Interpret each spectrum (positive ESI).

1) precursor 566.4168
S, >20% at m/z 104.1069 [C5H14NO+],425.3996 [C27H53O3+ loss of C2H8NO4P].
M, 5-20% at m/z 155.0108 [C3H8O5P+],184.0738 [C5H15NO4P+],394.4034 [C26H52NO+ loss of C3H9O6P].
W, <5% at m/z 95.0858 [C7H11+].
Result: Ion formula C29H61NO7P+; adduct and structure open. Likely class: Glycerophospholipids. Eluted at 46.5 min.

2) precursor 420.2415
S, >20% at m/z 121.0648 [C8H9O+],153.0217 [C4H9O4S+],197.0479 [C6H13O5S+],291.0899 [C12H19O6S+ loss of C8H19N].
M, 5-20% at m/z 108.9955 [C2H5O3S+],165.0913 [C10H13O2+],336.2284,420.2426 [precursor].
Result: C20H38NO6S+; most likely C20H34O6S as [M+NH4]+. No structure assigned. Eluted at 9.0 min.
Candidates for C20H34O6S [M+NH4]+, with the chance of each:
- entsufon, CC(C)(C)CC(C)(C)c1ccc(OCCOCCOCCS(=O)(=O)O)cc1: 59%
- other: 41%

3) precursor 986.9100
S, >20% at m/z 603.6825 [C43H87+],687.7641,969.9788.
M, 5-20% at m/z 577.6675,631.7084,659.7603,685.8279,713.7615.
W, <5% at m/z 605.6952 [C43H89+].
Result: Ion formula C63H120NO6+; adduct and structure open. Eluted at 73.1 min.

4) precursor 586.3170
S, >20% at m/z 100.1119,135.0805 [C9H11O+],285.1486 [C18H21O3+],325.1801 [C21H25O3+],569.2905 [C36H41O6+ loss of NH3].
M, 5-20% at m/z 133.0649 [C9H9O+],173.0961 [C12H13O+],419.2226 [C27H31O4+ loss of C9H13NO2].
W, <5% at m/z 191.1068 [C12H15O2+].
Result: Ion formula C36H44NO6+; adduct and structure open. Eluted at 12.8 min.

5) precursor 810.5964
S, >20% at m/z 146.9821,184.0737 [C5H15NO4P+].
M, 5-20% at m/z 604.5396,605.5428,626.5212,627.5250.
W, <5% at m/z 750.5142.
Result: C46H85NO8P+; most likely C46H84NO8P as [M+H]+. No structure assigned. Eluted at 56.3 min.

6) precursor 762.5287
S, >20% at m/z 184.0735 [C5H15NO4P+].
M, 5-20% at m/z 95.0854 [C7H11+],109.1011 [C8H13+],121.1010 [C9H13+],124.9997 [C2H6O4P+],185.0772,577.5203 [C37H69O4+ loss of C3H8NO6P].
W, <5% at m/z 186.0771.
Result: C40H77NO10P+; most likely C40H76NO10P as [M+H]+. No structure assigned. Eluted at 50.6 min.

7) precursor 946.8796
S, >20% at m/z 563.6140 [C39H79O+],577.6267 [C40H81O+],591.6292,605.6754,619.6779 [C43H87O+],633.6974,645.7188,647.7064 [C45H91O+],661.7134,673.7221 [C47H93O+],929.9135.
M, 5-20% at m/z 549.5723,589.6186,603.6438 [C42H83O+],617.6852,631.6824,659.6917,675.7122.
Result: Ion formula C60H116NO6+; adduct and structure open. Eluted at 72.9 min.

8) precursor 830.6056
S, >20% at m/z 184.0735 [C5H15NO4P+],348.3628 [C24H46N+],385.2741 [C25H37O3+],446.3396 [C24H49NO4P+].
M, 5-20% at m/z 91.0539 [C7H7+],93.0697 [C7H9+],95.0853 [C7H11+],105.0698 [C8H9+],107.0855 [C8H11+],117.0698 [C9H9+],119.0856 [C9H11+],121.1011 [C9H13+],124.9997 [C2H6O4P+],131.0855 [C10H11+],133.1014 [C10H13+],145.1012 [C11H13+],147.1169 [C11H15+],185.0771.
Result: Ion formula C49H85NO7P+; adduct and structure open. Eluted at 60.7 min.

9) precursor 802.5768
S, >20% at m/z 120.9662,184.0735 [C5H15NO4P+].
M, 5-20% at m/z 124.9999 [C2H6O4P+],164.0085,307.2997 [C21H39O+],491.2539 [C27H40O6P+].
W, <5% at m/z 176.9927.
Result: The ion is best explained as C47H81NO7P+. Eluted at 60.3 min.

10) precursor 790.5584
S, >20% at m/z 184.0734 [C5H15NO4P+].
M, 5-20% at m/z 185.0770,186.0779,343.1944 [C24H25NO+•].
W, <5% at m/z 124.9998 [C2H6O4P+].
Result: C42H81NO10P+; most likely C42H80NO10P as [M+H]+. No structure assigned. Likely class: Glycerophospholipids. Eluted at 58.4 min.

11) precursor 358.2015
S, >20% at m/z 161.0962 [C11H13O+ loss of C10H15NO3],191.1068 [C12H15O2+ loss of C9H13NO2].
M, 5-20% at m/z 135.0805 [C9H11O+],302.1864.
Result: Ion formula C21H28NO4+; adduct and structure open. Eluted at 9.3 min.

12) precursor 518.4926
S, >20% at m/z 262.2533 [C18H32N+].
M, 5-20% at m/z 250.2535 [C17H32N+],280.2638 [C18H34NO+].
Result: Ion formula C34H64NO2+; adduct and structure open. Likely class: Sphingolipids. Eluted at 53.2 min.

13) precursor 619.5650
S, >20% at m/z 95.0853 [C7H11+],97.1010 [C7H13+],109.1011 [C8H13+],619.5663 [precursor].
M, 5-20% at m/z 111.1168 [C8H15+],121.1012 [C9H13+],123.1169 [C9H15+],135.1170 [C10H15+],137.1326 [C10H17+],149.1326 [C11H17+],261.2580 [C19H33+],267.2685 [C18H35O+],279.2683 [C19H35O+].
W, <5% at m/z 93.0697 [C7H9+],107.0855 [C8H11+],151.1485 [C11H19+],163.1483 [C12H19+],265.2528 [C18H33O+].
Result: C40H75O4+; most likely C40H76O5 as [M+H-H2O]+. No structure assigned. Likely class: Glycerolipids. Eluted at 54.3 min.

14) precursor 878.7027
S, >20% at m/z 184.0738 [C5H15NO4P+],878.7066 [precursor].
W, <5% at m/z 125.0000 [C2H6O4P+],185.0773,512.3566,716.6548 [C46H86NO4+ loss of C6H11O3P].
Result: Lipid: PC O-44:5 (C52H96NO7P, [M+H]+). Sum composition; the individual chains are not resolved. Eluted at 64.5 min.

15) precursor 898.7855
S, >20% at m/z 551.5385 [C36H71O3+],577.5780,579.5861 [C42H75+],625.5559 [C42H73O3+],881.7700.
M, 5-20% at m/z 313.2308,597.5309,599.6503 [C43H83+].
W, <5% at m/z 285.1924.
Result: Ion formula C57H104NO6+; adduct and structure open. Eluted at 70.8 min.

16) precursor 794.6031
S, >20% at m/z 146.9819 [C2H5NaO4P+],184.0736,307.2998 [C21H39O+],735.5300 [C41H77NaO7P+ loss of C3H9N].
M, 5-20% at m/z 95.0853 [C7H11+],121.1012 [C9H13+],389.3053 [C25H41O3+],589.5558,611.5385,632.6346,794.6036 [precursor].
W, <5% at m/z 109.1012 [C8H13+],135.1170 [C10H15+].
Result: Ion formula C44H86NNaO7P+; adduct and structure open. Likely class: Glycerophospholipids. Eluted at 62.1 min.

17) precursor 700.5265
S, >20% at m/z 337.2760 [C24H35N+•],364.2627.
M, 5-20% at m/z 390.2770 [C20H41NO4P+],682.5560.
Result: Ion formula C39H75NO7P+; adduct and structure open. Eluted at 55.7 min.

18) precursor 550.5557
S, >20% at m/z 266.2846 [C18H36N+],284.2950 [C18H38NO+],532.5454 [C36H70NO+ loss of H2O].
Result: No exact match. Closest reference: Cer 36:0;O2 ([M+H]+ 568.5663), shifted by -18.0106 (-H2O). That gives C36H72NO2+. Treat the relationship as a lead only. Eluted at 59.4 min.

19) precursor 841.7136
S, >20% at m/z 184.0735 [C5H15NO4P+].
M, 5-20% at m/z 658.6393,782.6309.
W, <5% at m/z 657.6346 [C48H81+ loss of CH17N2O6P],841.7033.
Result: Lipid SM 44:2;O2 (C49H97N2O6P, [M+H]+); chains and positions are not fixed. Eluted at 65.0 min.

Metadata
Source: Homo sapiens
Instrument: LTQ Orbitrap Velos
Preparation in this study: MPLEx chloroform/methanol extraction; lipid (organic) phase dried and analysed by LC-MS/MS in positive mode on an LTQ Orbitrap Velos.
Sample: method: lipidomics, positive mode; treatment: MERS-CoV delta16 mutant infection; time: 18 hours; material: Calu-3 2B4 cells
Study: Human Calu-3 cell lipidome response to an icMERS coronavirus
